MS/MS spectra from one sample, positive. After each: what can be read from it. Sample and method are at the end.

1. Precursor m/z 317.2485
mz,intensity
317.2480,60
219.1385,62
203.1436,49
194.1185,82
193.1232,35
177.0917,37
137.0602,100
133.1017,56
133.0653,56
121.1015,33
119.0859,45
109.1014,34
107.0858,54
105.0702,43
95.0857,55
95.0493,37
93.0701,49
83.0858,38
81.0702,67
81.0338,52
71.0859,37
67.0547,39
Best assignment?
Ion formula C21H33O2+; adduct and structure open. (p = 1.00). RT = 216 s.
Peaks:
- 67.0547 C5H7+
- 71.0859 C5H11+
- 81.0338 C5H5O+
- 81.0702 C6H9+
- 83.0858 C6H11+
- 93.0701 C7H9+
- 95.0493 C6H7O+
- 95.0857 C7H11+
- 105.0702 C8H9+
- 107.0858 C8H11+
- 109.1014 C8H13+
- 119.0859 C9H11+
- 121.1015 C9H13+
- 133.0653 C9H9O+
- 133.1017 C10H13+
- 137.0602 C8H9O2+
- 177.0917 C11H13O2+
- 193.1232 C12H17O2+
- 203.1436 C14H19O+
- 219.1385 C14H19O2+ loss of C7H14
- 317.2480 C21H33O2+ precursor

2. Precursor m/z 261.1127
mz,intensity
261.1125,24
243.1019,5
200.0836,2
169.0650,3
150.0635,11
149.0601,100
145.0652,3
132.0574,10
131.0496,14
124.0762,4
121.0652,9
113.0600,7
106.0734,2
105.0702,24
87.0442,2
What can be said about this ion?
Ion formula C15H17O4+; adduct and structure open. Likely class: Prenol lipids. (p = 1.00). RT = 210 s.
Peaks:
- 105.0702 C8H9+
- 113.0600 C6H9O2+
- 121.0652 C8H9O+
- 131.0496 C9H7O+
- 132.0574 C9H8O+•
- 149.0601 C9H9O2+
- 243.1019 C15H15O3+ loss of H2O
- 261.1125 C15H17O4+ precursor

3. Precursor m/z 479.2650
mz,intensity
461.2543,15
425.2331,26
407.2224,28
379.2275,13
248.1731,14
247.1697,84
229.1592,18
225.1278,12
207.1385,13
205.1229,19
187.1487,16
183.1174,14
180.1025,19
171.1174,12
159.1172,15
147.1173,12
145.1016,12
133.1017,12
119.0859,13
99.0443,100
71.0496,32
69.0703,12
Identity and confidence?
Ion formula C26H39O8+; adduct and structure open. (p = 0.99). RT = 212 s.
Peaks:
- 69.0703 C5H9+
- 71.0496 C4H7O+
- 99.0443 C5H7O2+
- 119.0859 C9H11+
- 133.1017 C10H13+
- 145.1016 C11H13+
- 147.1173 C11H15+
- 159.1172 C12H15+
- 171.1174 C13H15+
- 183.1174 C14H15+
- 187.1487 C14H19+
- 205.1229 C13H17O2+
- 207.1385 C13H19O2+
- 225.1278 C16H17O+
- 229.1592 C16H21O+
- 247.1697 C16H23O2+
- 379.2275 C25H31O3+
- 407.2224 C26H31O4+ loss of H8O4
- 425.2331 C26H33O5+ loss of 3 H2O
- 461.2543 C26H37O7+ loss of H2O

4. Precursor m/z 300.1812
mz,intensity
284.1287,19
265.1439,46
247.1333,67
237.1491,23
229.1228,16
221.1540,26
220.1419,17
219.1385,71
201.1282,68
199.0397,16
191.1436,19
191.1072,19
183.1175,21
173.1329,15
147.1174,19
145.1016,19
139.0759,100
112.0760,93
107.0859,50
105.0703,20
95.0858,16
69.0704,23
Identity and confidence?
Ion formula C15H26NO5+; adduct and structure open. (p = 1.00). RT = 215 s.
Peaks:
- 69.0704 C5H9+
- 95.0858 C7H11+
- 105.0703 C8H9+
- 107.0859 C8H11+
- 139.0759 C8H11O2+
- 145.1016 C11H13+
- 147.1174 C11H15+
- 173.1329 C13H17+
- 183.1175 C14H15+
- 191.1072 C12H15O2+
- 191.1436 C13H19O+
- 201.1282 C14H17O+ loss of CH9NO4
- 219.1385 C14H19O2+ loss of CH7NO3
- 221.1540 C14H21O2+ loss of CH5NO3
- 229.1228 C15H17O2+ loss of H9NO3
- 237.1491 C14H21O3+ loss of CH5NO2
- 247.1333 C15H19O3+ loss of 2 H2O + NH3
- 265.1439 C15H21O4+ loss of H2O + NH3

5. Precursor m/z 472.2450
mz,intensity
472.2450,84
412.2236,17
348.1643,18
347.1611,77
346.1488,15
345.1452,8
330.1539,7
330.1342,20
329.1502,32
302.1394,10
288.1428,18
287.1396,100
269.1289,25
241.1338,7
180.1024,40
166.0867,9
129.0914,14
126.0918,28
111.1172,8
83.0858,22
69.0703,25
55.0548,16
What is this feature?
C25H34N3O6+; most likely C25H33N3O6 as [M+H]+. No structure assigned. Likely class: Tetrapyrroles and derivatives. (p = 0.92). RT = 214 s.
Peaks:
- 55.0548 C4H7+
- 69.0703 C5H9+
- 83.0858 C6H11+
- 111.1172 C8H15+
- 126.0918 C7H12NO+
- 129.0914 C7H13O2+
- 166.0867 C9H12NO2+
- 180.1024 C10H14NO2+
- 241.1338 C15H17N2O+
- 269.1289 C16H17N2O2+
- 287.1396 C16H19N2O3+
- 302.1394 C17H20NO4+
- 329.1502 C18H21N2O4+
- 330.1342 C18H20NO5+
- 345.1452 C18H21N2O5+
- 347.1611 C18H23N2O5+
- 412.2236 C23H30N3O4+ loss of C2H4O2
- 472.2450 C25H34N3O6+ precursor

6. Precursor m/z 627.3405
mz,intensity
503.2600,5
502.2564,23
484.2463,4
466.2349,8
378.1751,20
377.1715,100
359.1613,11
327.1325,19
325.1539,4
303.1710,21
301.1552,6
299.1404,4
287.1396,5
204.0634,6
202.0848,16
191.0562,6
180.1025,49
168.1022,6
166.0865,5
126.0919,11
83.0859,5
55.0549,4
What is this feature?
C33H47N4O8+; most likely C33H46N4O8 as [M+H]+. No structure assigned. Likely class: Tetrapyrroles and derivatives. (p = 0.95). RT = 214 s.
Peaks:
- 55.0549 C4H7+
- 83.0859 C6H11+
- 126.0919 C7H12NO+
- 166.0865 C9H12NO2+
- 168.1022 C9H14NO2+
- 180.1025 C10H14NO2+
- 287.1396 C16H19N2O3+
- 299.1404 C17H19N2O3+
- 301.1552 C17H21N2O3+
- 303.1710 C17H23N2O3+
- 327.1325 C15H21NO7+•
- 359.1613 C19H23N2O5+
- 377.1715 C19H25N2O6+
- 466.2349 C26H32N3O5+
- 484.2463 C26H34N3O6+
- 502.2564 C26H36N3O7+

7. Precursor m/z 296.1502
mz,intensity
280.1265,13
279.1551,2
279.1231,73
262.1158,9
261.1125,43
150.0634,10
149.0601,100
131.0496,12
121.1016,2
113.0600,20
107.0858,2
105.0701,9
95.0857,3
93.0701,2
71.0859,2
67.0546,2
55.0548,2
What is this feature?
Ion formula C15H22NO5+; adduct and structure open. (p = 1.00). RT = 207 s.
Peaks:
- 105.0701 C8H9+
- 113.0600 C6H9O2+
- 131.0496 C9H7O+
- 149.0601 C9H9O2+
- 261.1125 C15H17O4+ loss of H2O + NH3
- 279.1231 C15H19O5+ loss of NH3

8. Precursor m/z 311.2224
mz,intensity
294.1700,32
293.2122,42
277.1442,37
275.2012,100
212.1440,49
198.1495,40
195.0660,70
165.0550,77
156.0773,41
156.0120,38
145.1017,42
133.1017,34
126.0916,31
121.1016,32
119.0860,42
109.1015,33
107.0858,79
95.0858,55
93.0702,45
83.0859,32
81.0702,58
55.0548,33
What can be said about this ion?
Ion formula C18H31O4+; adduct and structure open. (p = 1.00). RT = 211 s.
Peaks:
- 55.0548 C4H7+
- 81.0702 C6H9+
- 83.0859 C6H11+
- 93.0702 C7H9+
- 95.0858 C7H11+
- 107.0858 C8H11+
- 109.1015 C8H13+
- 119.0860 C9H11+
- 121.1016 C9H13+
- 133.1017 C10H13+
- 145.1017 C11H13+
- 165.0550 C9H9O3+
- 275.2012 C18H27O2+ loss of 2 H2O
- 293.2122 C18H29O3+ loss of H2O

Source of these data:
Organism: Homo sapiens
MS platform: Q Exactive
Method: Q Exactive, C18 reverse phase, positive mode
Extract: methanol-water (1:1)
Material: feces
Material form: lyophilized
Treatment: vegan diet
Data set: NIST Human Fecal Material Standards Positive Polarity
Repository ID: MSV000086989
